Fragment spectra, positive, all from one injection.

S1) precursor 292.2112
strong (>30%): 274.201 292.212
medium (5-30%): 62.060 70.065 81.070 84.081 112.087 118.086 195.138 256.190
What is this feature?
C14H30NO5+; most likely C14H29NO5 as [M+H]+. No structure assigned. Eluted at 2.3 min.
Peak assignments: 292.212 C14H30NO5+ (precursor); 274.201 C14H28NO4+ (H2O lost); 256.190 C14H26NO3+ (2 H2O lost); 195.138 C12H19O2+ (C2H11NO3 lost); 118.086 C5H12NO2+; 84.081 C5H10N+; 81.070 C6H9+; 70.065 C4H8N+; 62.060 C2H8NO+

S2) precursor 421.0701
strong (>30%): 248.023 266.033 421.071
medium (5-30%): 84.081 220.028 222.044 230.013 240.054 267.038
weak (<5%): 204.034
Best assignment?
Unknown. Eluted at 2.4 min.

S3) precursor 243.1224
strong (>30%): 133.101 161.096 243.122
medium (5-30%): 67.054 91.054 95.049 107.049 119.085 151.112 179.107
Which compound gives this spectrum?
C12H19O5+ fits the precursor and fragments; [M+H]+ of C12H18O5. Structure not assigned. Eluted at 2.4 min.
Peak assignments: 243.122 C12H19O5+ (precursor); 179.107 C11H15O2+ (CH2O2 + H2O lost); 161.096 C11H13O+ (CH6O4 lost); 151.112 C10H15O+ (C2H4O4 lost); 133.101 C10H13+; 119.085 C9H11+; 107.049 C7H7O+; 95.049 C6H7O+; 91.054 C7H7+; 67.054 C5H7+

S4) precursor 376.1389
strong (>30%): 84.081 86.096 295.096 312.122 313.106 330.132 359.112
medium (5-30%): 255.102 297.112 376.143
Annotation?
Composition C19H22NO7+; not identified further. Eluted at 2.4 min.
Peak assignments: 376.143 C19H22NO7+ (precursor); 359.112 C19H19O7+ (NH3 lost); 330.132 C18H20NO5+ (CH2O2 lost); 313.106 C18H17O5+ (CH5NO2 lost); 312.122 C18H18NO4+ (CH2O2 + H2O lost); 297.112 C18H17O4+ (CH5NO3 lost); 295.096 C18H15O4+ (CH7NO3 lost); 255.102 C16H15O3+; 86.096 C5H12N+; 84.081 C5H10N+

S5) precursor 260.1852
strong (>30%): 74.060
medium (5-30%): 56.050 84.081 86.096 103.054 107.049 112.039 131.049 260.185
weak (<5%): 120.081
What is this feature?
Ion formula probably C13H26NO4+. Eluted at 2.5 min.
Peak assignments: 260.185 C13H26NO4+ (precursor); 131.049 C9H7O+; 112.039 C5H6NO2+; 107.049 C7H7O+; 103.054 C8H7+; 86.096 C5H12N+; 84.081 C5H10N+; 74.060 C3H8NO+; 56.050 C3H6N+

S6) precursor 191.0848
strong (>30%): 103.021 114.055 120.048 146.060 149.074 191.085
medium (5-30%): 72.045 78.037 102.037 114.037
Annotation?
C7H15N2O2S+; most likely C7H14N2O2S as [M+H]+. No structure assigned. Eluted at 2.5 min.
Peak assignments: 191.085 C7H15N2O2S+ (precursor); 149.074 C5H13N2OS+ (C2H2O lost); 120.048 C4H10NOS+ (C3H5NO lost); 114.055 C5H8NO2+ (C2H7NS lost); 114.037 C5H8NS+ (C2H7NO2 lost); 103.021 C4H7OS+ (C3H8N2O lost); 102.037 C4H8NS+ (C3H7NO2 lost); 78.037 C2H8NS+; 72.045 C3H6NO+
Structure candidates for C7H14N2O2S [M+H]+, most likely first: S-[2-(3-aminopropanoylamino)ethyl] ethanethioate, CC(=O)SCCNC(=O)CCN 0.38; CC(=O)NCCC(=O)SCCN (in silico) 0.04; not listed 0.58

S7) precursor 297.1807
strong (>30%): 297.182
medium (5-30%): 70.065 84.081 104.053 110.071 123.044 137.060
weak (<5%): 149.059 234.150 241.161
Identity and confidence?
Composition C15H25N2O4+; not identified further. Eluted at 2.5 min.
Peak assignments: 297.182 C15H25N2O4+ (precursor); 234.150 C14H20NO2+ (CH5NO2 lost); 149.059 C9H9O2+; 137.060 C8H9O2+; 123.044 C7H7O2+; 84.081 C5H10N+; 70.065 C4H8N+

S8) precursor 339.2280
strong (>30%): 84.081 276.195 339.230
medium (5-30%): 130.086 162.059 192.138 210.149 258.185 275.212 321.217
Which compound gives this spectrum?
Ion formula probably C18H31N2O4+. Eluted at 2.5 min.
Peak assignments: 339.230 C18H31N2O4+ (precursor); 321.217 C18H29N2O3+ (H2O lost); 276.195 C17H26NO2+ (CH5NO2 lost); 275.212 C17H27N2O+ (CH2O2 + H2O lost); 258.185 C17H24NO+ (CH7NO3 lost); 210.149 C12H20NO2+; 192.138 C12H18NO+; 130.086 C6H12NO2+; 84.081 C5H10N+
Structure candidates for C18H30N2O4 [M+H]+, most likely first: NC(CCCCn1cccc1CCCCCCCC(=O)O)C(=O)O (in silico) 0.16; not listed 0.84

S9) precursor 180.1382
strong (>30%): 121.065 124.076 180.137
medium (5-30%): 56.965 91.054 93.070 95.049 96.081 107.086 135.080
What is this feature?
Composition C11H18NO+; not identified further. Eluted at 2.5 min.
Peak assignments: 180.137 C11H18NO+ (precursor); 135.080 C9H11O+ (C2H7N lost); 124.076 C7H10NO+ (C4H8 lost); 121.065 C8H9O+ (C3H9N lost); 107.086 C8H11+ (C3H7NO lost); 96.081 C6H10N+ (C5H8O lost); 95.049 C6H7O+ (C5H11N lost); 93.070 C7H9+ (C4H9NO lost); 91.054 C7H7+ (C4H11NO lost)

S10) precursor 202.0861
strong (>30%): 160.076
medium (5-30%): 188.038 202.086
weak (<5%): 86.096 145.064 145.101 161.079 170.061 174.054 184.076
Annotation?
Ion formula probably C12H12NO2+. Eluted at 2.5 min.
Peak assignments: 202.086 C12H12NO2+ (precursor); 184.076 C12H10NO+ (H2O lost); 174.054 C10H8NO2+ (C2H4 lost); 170.061 C11H8NO+ (CH4O lost); 160.076 C10H10NO+ (C2H2O lost)

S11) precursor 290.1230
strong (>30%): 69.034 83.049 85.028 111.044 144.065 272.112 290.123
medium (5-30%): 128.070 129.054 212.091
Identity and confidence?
Composition C12H20NO7+; not identified further. Eluted at 2.5 min.
Peak assignments: 290.123 C12H20NO7+ (precursor); 272.112 C12H18NO6+ (H2O lost); 212.091 C10H14NO4+ (C2H6O3 lost); 144.065 C6H10NO3+; 129.054 C6H9O3+; 128.070 C6H10NO2+; 111.044 C6H7O2+; 85.028 C4H5O2+; 83.049 C5H7O+; 69.034 C4H5O+

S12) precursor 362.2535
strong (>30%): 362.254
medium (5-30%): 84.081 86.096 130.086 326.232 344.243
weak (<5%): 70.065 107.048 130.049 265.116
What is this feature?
Ion formula probably C18H36NO6+. Eluted at 2.5 min.
Peak assignments: 362.254 C18H36NO6+ (precursor); 344.243 C18H34NO5+ (H2O lost); 326.232 C18H32NO4+ (2 H2O lost); 130.086 C6H12NO2+; 130.049 C5H8NO3+; 107.048 C7H7O+; 86.096 C5H12N+; 84.081 C5H10N+; 70.065 C4H8N+
Structure candidates for C18H35NO6 [M+H]+, most likely first: Broussonetine F, O=C(CCCCO)CCCCCCCC(O)C1NC(CO)C(O)C1O 0.08; Broussonetine E, O=C(CCCO)CCCCCCCCC(O)C1NC(CO)C(O)C1O 0.06; not listed 0.86

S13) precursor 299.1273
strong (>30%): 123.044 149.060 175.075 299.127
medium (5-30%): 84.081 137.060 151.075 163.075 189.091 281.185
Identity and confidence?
Formula only (level 4): ion C18H19O4+; adduct uncertain. Eluted at 2.5 min.
Peak assignments: 299.127 C18H19O4+ (precursor); 189.091 C12H13O2+; 175.075 C11H11O2+; 163.075 C10H11O2+; 151.075 C9H11O2+; 149.060 C9H9O2+; 137.060 C8H9O2+; 123.044 C7H7O2+

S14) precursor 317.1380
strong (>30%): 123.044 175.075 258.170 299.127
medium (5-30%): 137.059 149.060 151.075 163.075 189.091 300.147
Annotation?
Ion formula probably C18H21O5+. Eluted at 2.5 min.
Peak assignments: 299.127 C18H19O4+ (H2O lost); 189.091 C12H13O2+; 175.075 C11H11O2+; 163.075 C10H11O2+; 151.075 C9H11O2+; 149.060 C9H9O2+; 137.059 C8H9O2+; 123.044 C7H7O2+

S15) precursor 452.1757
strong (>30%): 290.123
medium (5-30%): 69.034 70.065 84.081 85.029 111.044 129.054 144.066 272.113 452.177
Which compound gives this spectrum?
Composition C18H30NO12+; not identified further. Eluted at 2.5 min.
Peak assignments: 452.177 C18H30NO12+ (precursor); 290.123 C12H20NO7+; 272.113 C12H18NO6+; 144.066 C6H10NO3+; 129.054 C6H9O3+; 111.044 C6H7O2+; 85.029 C4H5O2+; 84.081 C5H10N+; 70.065 C4H8N+; 69.034 C4H5O+

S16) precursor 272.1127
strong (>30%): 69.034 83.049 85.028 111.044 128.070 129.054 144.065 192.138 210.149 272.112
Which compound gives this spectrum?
Composition C12H18NO6+; not identified further. Eluted at 2.6 min.
Peak assignments: 272.112 C12H18NO6+ (precursor); 144.065 C6H10NO3+; 129.054 C6H9O3+; 128.070 C6H10NO2+; 111.044 C6H7O2+; 85.028 C4H5O2+; 83.049 C5H7O+; 69.034 C4H5O+

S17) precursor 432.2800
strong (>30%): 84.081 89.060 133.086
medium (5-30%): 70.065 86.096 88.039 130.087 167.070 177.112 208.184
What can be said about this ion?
Composition C18H42NO10+; not identified further. Eluted at 2.7 min.
Peak assignments: 177.112 C8H17O4+; 167.070 C9H11O3+; 133.086 C6H13O3+; 89.060 C4H9O2+

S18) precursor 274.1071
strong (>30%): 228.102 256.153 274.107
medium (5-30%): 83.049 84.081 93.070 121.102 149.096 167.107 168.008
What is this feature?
Composition C15H16NO4+; not identified further. Eluted at 2.7 min.
Peak assignments: 274.107 C15H16NO4+ (precursor); 228.102 C14H14NO2+ (CH2O2 lost); 149.096 C10H13O+; 121.102 C9H13+; 93.070 C7H9+; 84.081 C5H10N+; 83.049 C5H7O+
Structure candidates for C15H15NO4 [M+H]+, most likely first: 2-[(1,4-dioxonaphthalen-2-yl)amino]-3-methylbutanoic acid, CC(C)C(NC1=CC(=O)c2ccccc2C1=O)C(=O)O 0.08; Cc1cc(O)cc(=O)n1C(Cc1ccccc1)C(=O)O 0.04; not listed 0.88

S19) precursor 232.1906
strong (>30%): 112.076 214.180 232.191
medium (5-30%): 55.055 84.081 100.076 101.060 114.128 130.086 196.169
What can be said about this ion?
C12H26NO3+; most likely C12H25NO3 as [M+H]+. No structure assigned. Eluted at 2.7 min.
Peak assignments: 232.191 C12H26NO3+ (precursor); 214.180 C12H24NO2+ (H2O lost); 196.169 C12H22NO+ (2 H2O lost); 130.086 C6H12NO2+; 114.128 C7H16N+; 112.076 C6H10NO+; 101.060 C5H9O2+; 100.076 C5H10NO+; 84.081 C5H10N+; 55.055 C4H7+

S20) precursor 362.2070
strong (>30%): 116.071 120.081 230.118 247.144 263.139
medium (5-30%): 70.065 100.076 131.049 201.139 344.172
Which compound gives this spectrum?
C19H28N3O4+; most likely C19H27N3O4 as [M+H]+. No structure assigned. Eluted at 2.7 min.
Peak assignments: 344.172 C19H24N2O4+•; 263.139 C14H19N2O3+ (C5H9NO lost); 247.144 C14H19N2O2+; 230.118 C14H16NO2+; 201.139 C13H17N2+; 131.049 C9H7O+; 120.081 C8H10N+; 116.071 C5H10NO2+; 100.076 C5H10NO+; 70.065 C4H8N+
Structure candidates for C19H27N3O4 [M+H]+, most likely first: NCCCCC(=O)NC(Cc1ccccc1)C(=O)N1CCCC1C(=O)O (in silico) 0.17; Val-Phe-Pro, CC(C)C(N)C(=O)NC(Cc1ccccc1)C(=O)N1CCCC1C(=O)O 0.04; not listed 0.79

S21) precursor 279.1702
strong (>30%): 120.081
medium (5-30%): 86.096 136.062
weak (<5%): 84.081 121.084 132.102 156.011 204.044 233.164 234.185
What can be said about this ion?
[M+H]+ of H-Phe-Leu-OH (C15H22N2O3); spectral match. CC(C)CC(NC(=O)C(N)Cc1ccccc1)C(=O)O Could also be Phenylalanylisoleucine (CCC(C)C(NC(=O)C(N)Cc1ccccc1)C(=O)O). Eluted at 2.7 min.
Peak assignments: 233.164 C14H21N2O+ (CH2O2 lost); 132.102 C6H14NO2+; 120.081 C8H10N+; 86.096 C5H12N+; 84.081 C5H10N+

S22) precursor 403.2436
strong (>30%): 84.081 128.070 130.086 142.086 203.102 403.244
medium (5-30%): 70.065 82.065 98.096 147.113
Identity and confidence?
Best formula C19H34N2O7 as [M+H]+; not identified further. Eluted at 2.7 min.
Peak assignments: 403.244 C19H35N2O7+ (precursor); 203.102 C8H15N2O4+; 147.113 C6H15N2O2+; 142.086 C7H12NO2+; 130.086 C6H12NO2+; 128.070 C6H10NO2+; 98.096 C6H12N+; 84.081 C5H10N+; 82.065 C5H8N+; 70.065 C4H8N+

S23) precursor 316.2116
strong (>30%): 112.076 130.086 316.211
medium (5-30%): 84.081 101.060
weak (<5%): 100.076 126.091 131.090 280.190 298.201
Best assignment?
C16H30NO5+; most likely C16H29NO5 as [M+H]+. No structure assigned. Eluted at 2.8 min.
Peak assignments: 316.211 C16H30NO5+ (precursor); 130.086 C6H12NO2+; 112.076 C6H10NO+; 101.060 C5H9O2+; 100.076 C5H10NO+; 84.081 C5H10N+

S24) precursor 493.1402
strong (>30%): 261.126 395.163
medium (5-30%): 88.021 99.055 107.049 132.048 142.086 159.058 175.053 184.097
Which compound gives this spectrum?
C19H30N2O9PS+; most likely C19H29N2O9PS as [M+H]+. No structure assigned. Eluted at 2.8 min.
Peak assignments: 395.163 C19H27N2O5S+ (H3PO4 lost); 184.097 C9H14NO3+; 159.058 C6H11N2OS+; 142.086 C7H12NO2+; 132.048 C5H10NOS+; 107.049 C7H7O+; 99.055 C4H7N2O+; 88.021 C3H6NS+
Structure candidates for C19H29N2O9PS [M+H]+, most likely first: CC(C)(COP(=O)(O)O)C(O)C(=O)NCCC(=O)NCCSC(=O)Cc1ccc(O)cc1 (in silico) 0.19; not listed 0.81

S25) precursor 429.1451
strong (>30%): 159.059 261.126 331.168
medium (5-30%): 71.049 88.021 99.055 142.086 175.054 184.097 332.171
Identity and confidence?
C15H30N2O8PS+; most likely C15H29N2O8PS as [M+H]+. No structure assigned. Eluted at 2.8 min.
Peak assignments: 331.168 C15H27N2O4S+ (H3PO4 lost); 261.126 C11H21N2O3S+; 184.097 C9H14NO3+; 159.059 C6H11N2OS+; 142.086 C7H12NO2+; 99.055 C4H7N2O+; 88.021 C3H6NS+; 71.049 C4H7O+
Structure candidates for C15H29N2O8PS [M+H]+, most likely first: butanoyl-4'-phosphopantetheine, CCCC(=O)SCCNC(=O)CCNC(=O)C(O)C(C)(C)COP(=O)(O)O 0.48; not listed 0.52

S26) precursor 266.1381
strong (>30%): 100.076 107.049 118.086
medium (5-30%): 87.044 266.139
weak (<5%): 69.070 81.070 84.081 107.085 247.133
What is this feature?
Composition C14H20NO4+; not identified further. Eluted at 2.8 min.
Peak assignments: 266.139 C14H20NO4+ (precursor); 118.086 C5H12NO2+; 107.049 C7H7O+; 100.076 C5H10NO+; 87.044 C4H7O2+; 84.081 C5H10N+

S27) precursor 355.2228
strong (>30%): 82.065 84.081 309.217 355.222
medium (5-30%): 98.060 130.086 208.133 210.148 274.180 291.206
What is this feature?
Ion formula probably C18H31N2O5+. Another ion of the same compound would help confirm this. Eluted at 2.9 min.
Peak assignments: 355.222 C18H31N2O5+ (precursor); 309.217 C17H29N2O3+ (CH2O2 lost); 291.206 C17H27N2O2+ (CH2O2 + H2O lost); 274.180 C17H24NO2+ (CH7NO3 lost); 210.148 C12H20NO2+; 208.133 C12H18NO2+; 130.086 C6H12NO2+; 98.060 C5H8NO+; 84.081 C5H10N+; 82.065 C5H8N+

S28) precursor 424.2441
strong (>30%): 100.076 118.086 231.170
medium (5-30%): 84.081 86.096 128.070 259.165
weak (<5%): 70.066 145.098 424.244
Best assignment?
C21H34N3O6+; most likely C21H33N3O6 as [M+H]+. No structure assigned. Eluted at 2.9 min.
Peak assignments: 424.244 C21H34N3O6+ (precursor); 259.165 C12H23N2O4+; 231.170 C11H23N2O3+; 145.098 C6H13N2O2+; 128.070 C6H10NO2+; 118.086 C5H12NO2+; 100.076 C5H10NO+; 86.096 C5H12N+; 84.081 C5H10N+; 70.066 C4H8N+

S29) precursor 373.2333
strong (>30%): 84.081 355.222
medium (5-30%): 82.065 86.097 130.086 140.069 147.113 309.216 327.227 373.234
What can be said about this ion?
C18H33N2O6+; most likely C18H32N2O6 as [M+H]+. No structure assigned. Eluted at 2.9 min.
Peak assignments: 373.234 C18H33N2O6+ (precursor); 355.222 C18H31N2O5+ (H2O lost); 327.227 C17H31N2O4+ (CH2O2 lost); 309.216 C17H29N2O3+ (CH2O2 + H2O lost); 147.113 C6H15N2O2+; 130.086 C6H12NO2+; 86.097 C5H12N+; 84.081 C5H10N+; 82.065 C5H8N+

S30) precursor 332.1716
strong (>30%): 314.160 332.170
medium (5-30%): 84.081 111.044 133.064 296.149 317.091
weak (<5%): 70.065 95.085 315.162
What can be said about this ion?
Best formula C16H21N5O3 as [M+H]+; not identified further. Eluted at 2.9 min.
Peak assignments: 332.170 C16H22N5O3+ (precursor); 314.160 C16H20N5O2+ (H2O lost); 133.064 C9H9O+; 111.044 C6H7O2+; 95.085 C7H11+; 84.081 C5H10N+; 70.065 C4H8N+

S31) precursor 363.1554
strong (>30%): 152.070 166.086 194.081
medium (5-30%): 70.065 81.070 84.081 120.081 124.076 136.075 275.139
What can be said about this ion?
C18H23N2O6+; most likely C18H22N2O6 as [M+H]+. No structure assigned. Eluted at 2.9 min.
Peak assignments: 275.139 C15H19N2O3+ (C3H4O3 lost); 194.081 C10H12NO3+; 166.086 C9H12NO2+; 152.070 C8H10NO2+; 136.075 C8H10NO+; 124.076 C7H10NO+; 120.081 C8H10N+; 84.081 C5H10N+; 81.070 C6H9+; 70.065 C4H8N+

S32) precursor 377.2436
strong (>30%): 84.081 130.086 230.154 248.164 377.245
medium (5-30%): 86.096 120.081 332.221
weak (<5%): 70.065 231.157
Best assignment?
Best formula C21H32N2O4 as [M+H]+; not identified further. Eluted at 2.9 min.
Peak assignments: 377.245 C21H33N2O4+ (precursor); 332.221 C20H30NO3+ (CH3NO lost); 248.164 C15H22NO2+; 230.154 C15H20NO+; 130.086 C6H12NO2+; 120.081 C8H10N+; 86.096 C5H12N+; 84.081 C5H10N+

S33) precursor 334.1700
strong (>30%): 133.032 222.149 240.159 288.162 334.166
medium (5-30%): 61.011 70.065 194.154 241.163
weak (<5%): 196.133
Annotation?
No confident match or formula. Eluted at 2.9 min.

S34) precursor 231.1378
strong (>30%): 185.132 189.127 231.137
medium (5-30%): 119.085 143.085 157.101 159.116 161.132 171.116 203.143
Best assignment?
Composition C15H19O2+; not identified further. Eluted at 3.0 min.
Peak assignments: 231.137 C15H19O2+ (precursor); 203.143 C14H19O+ (CO lost); 189.127 C13H17O+ (C2H2O lost); 185.132 C14H17+ (CH2O2 lost); 171.116 C13H15+ (C2H4O2 lost); 161.132 C12H17+ (C3H2O2 lost); 159.116 C12H15+ (C3H4O2 lost); 157.101 C12H13+ (C3H6O2 lost); 143.085 C11H11+ (C4H8O2 lost); 119.085 C9H11+

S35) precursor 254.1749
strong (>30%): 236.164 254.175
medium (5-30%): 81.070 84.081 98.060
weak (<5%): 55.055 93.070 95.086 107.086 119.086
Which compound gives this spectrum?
Composition C14H24NO3+; not identified further. Eluted at 3.0 min.
Peak assignments: 254.175 C14H24NO3+ (precursor); 236.164 C14H22NO2+ (H2O lost); 119.086 C9H11+; 107.086 C8H11+; 98.060 C5H8NO+; 95.086 C7H11+; 93.070 C7H9+; 84.081 C5H10N+; 81.070 C6H9+; 55.055 C4H7+

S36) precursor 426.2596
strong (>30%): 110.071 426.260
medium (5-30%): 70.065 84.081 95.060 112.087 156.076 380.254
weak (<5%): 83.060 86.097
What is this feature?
Level 4: C21H35N3O6 | [M+H]+. Eluted at 3.0 min.
Peak assignments: 426.260 C21H36N3O6+ (precursor); 380.254 C20H34N3O4+ (CH2O2 lost); 156.076 C6H10N3O2+; 112.087 C5H10N3+; 110.071 C5H8N3+; 95.060 C5H7N2+; 86.097 C5H12N+; 84.081 C5H10N+; 83.060 C4H7N2+; 70.065 C4H8N+

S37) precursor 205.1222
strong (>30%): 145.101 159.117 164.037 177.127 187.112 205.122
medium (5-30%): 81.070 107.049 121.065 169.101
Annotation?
Composition C13H17O2+; not identified further. Eluted at 3.1 min.
Peak assignments: 205.122 C13H17O2+ (precursor); 187.112 C13H15O+ (H2O lost); 177.127 C12H17O+ (CO lost); 169.101 C13H13+ (2 H2O lost); 159.117 C12H15+ (CH2O2 lost); 145.101 C11H13+ (C2H4O2 lost); 121.065 C8H9O+ (C5H8O lost); 107.049 C7H7O+ (C6H10O lost); 81.070 C6H9+

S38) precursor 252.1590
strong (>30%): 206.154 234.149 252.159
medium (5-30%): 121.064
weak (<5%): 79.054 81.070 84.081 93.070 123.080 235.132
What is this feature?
Composition C14H22NO3+; not identified further. Eluted at 3.1 min.
Peak assignments: 252.159 C14H22NO3+ (precursor); 235.132 C14H19O3+ (NH3 lost); 234.149 C14H20NO2+ (H2O lost); 206.154 C13H20NO+ (CH2O2 lost); 123.080 C8H11O+; 121.064 C8H9O+; 93.070 C7H9+; 84.081 C5H10N+; 81.070 C6H9+; 79.054 C6H7+

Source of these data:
Sample origin: Mus musculus
Mass spectrometer: Q Exactive
Time: post stress
Extract: methanol-water (1:1)
Strain: C57BL/6N
Method: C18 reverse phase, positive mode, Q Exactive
Latitude and longitude as deposited: 42.06 N, 87.67 W
Sleep: ad libitum
Treatment: BBS (control)
Material: stool
Project: ONR Primary - Stool
Repository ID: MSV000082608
